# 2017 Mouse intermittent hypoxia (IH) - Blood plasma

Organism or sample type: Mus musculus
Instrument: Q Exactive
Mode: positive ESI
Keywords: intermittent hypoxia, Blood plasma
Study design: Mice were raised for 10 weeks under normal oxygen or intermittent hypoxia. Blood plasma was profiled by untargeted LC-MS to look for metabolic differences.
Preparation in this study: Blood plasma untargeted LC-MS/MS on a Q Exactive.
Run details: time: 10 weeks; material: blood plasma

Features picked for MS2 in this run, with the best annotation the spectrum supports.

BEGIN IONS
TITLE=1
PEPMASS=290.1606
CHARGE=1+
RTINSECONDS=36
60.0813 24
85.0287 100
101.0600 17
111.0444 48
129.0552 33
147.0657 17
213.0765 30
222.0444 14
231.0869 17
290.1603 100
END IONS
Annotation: Level 3: CAR 6:1;O2 | C13H23NO6 | [M+H]+. Only the carbons, unsaturation and extra oxygens of the chain are known.

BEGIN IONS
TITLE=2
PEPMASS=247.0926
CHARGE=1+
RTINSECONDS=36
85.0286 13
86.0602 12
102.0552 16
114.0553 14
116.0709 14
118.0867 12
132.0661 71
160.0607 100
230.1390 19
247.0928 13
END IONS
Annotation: The ion is C9H15N2O6+. Likely class: Carboxylic acids and derivatives. Confidence 0.98.
Candidates, with the chance of each: O=C(O)CN(CO)CCN(CC(=O)O)CC(=O)O as [M+H-H2O]+, p=30%; C=[N+](CCN(CC(=O)O)CC(=O)O)CC(=O)O as [M]+, p=8%; none of these, p=62%

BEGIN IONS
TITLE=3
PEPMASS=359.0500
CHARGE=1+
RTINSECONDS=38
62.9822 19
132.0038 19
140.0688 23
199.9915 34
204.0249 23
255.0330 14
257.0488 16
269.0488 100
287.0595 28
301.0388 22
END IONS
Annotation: Unknown.
